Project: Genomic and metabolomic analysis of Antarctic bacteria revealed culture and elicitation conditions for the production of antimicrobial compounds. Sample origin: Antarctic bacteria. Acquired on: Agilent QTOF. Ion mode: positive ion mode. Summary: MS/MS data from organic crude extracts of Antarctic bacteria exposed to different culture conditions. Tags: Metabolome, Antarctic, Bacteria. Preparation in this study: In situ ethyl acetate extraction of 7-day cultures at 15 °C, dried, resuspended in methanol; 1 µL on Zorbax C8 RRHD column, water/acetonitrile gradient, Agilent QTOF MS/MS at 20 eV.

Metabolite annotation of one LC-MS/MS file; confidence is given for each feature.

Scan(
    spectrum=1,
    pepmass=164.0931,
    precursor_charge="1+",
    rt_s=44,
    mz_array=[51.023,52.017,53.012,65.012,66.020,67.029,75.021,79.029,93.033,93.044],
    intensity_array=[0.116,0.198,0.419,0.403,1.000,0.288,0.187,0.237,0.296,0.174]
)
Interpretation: Ion formula C7H10N5+; adduct and structure open. Confidence 1.00.
Assigned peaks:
  m/z 93.044 C5H5N2+
  m/z 79.029 C4H3N2+
  m/z 67.029 C3H3N2+
  m/z 65.012 C3HN2+
  m/z 53.012 C2HN2+
  m/z 52.017 C3H2N+
  m/z 51.023 C4H3+

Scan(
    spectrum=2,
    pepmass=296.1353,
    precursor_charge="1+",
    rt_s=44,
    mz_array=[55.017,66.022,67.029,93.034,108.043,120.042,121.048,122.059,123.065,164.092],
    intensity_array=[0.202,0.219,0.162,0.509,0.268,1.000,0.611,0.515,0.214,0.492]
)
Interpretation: Tentative: N6,N6-Dimethyladenosine (C12H17N5O4, [M+H]+), CN(C)c1ncnc2c1ncn2C1OC(CO)C(O)C1O, or a close isomer.
Assigned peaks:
  m/z 164.092 C7H10N5+
  m/z 122.059 C7H8NO+
  m/z 121.048 C4H9O4+
  m/z 93.034 C6H5O+
  m/z 67.029 C3H3N2+
  m/z 55.017 C3H3O+

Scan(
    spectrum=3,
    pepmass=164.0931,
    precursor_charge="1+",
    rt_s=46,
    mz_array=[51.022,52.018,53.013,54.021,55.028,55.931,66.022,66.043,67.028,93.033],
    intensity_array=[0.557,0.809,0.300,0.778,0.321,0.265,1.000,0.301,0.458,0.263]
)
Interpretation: Ion formula C7H10N5+; adduct and structure open. Confidence 0.99.
Assigned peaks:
  m/z 55.028 C2H3N2+
  m/z 53.013 C2HN2+
  m/z 52.018 C3H2N+
  m/z 51.022 C4H3+

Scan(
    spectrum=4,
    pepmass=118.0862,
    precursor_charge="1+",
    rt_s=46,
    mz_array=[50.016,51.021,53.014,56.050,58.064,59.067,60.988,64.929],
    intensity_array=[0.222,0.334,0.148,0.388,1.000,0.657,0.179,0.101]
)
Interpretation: Ion formula C5H12NO2+; adduct and structure open. Class: Carboxylic acids and derivatives. Confidence 0.95.
Assigned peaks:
  m/z 58.064 C3H8N+
  m/z 56.050 C3H6N+
  m/z 51.021 C4H3+

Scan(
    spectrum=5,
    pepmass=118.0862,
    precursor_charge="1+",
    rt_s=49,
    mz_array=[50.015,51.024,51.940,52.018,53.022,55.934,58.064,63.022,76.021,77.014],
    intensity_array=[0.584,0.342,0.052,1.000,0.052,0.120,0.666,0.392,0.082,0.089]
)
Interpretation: Ion formula C5H12NO2+; adduct and structure open. Confidence 1.00.
Assigned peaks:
  m/z 58.064 C3H8N+
  m/z 52.018 C3H2N+
  m/z 51.024 C4H3+
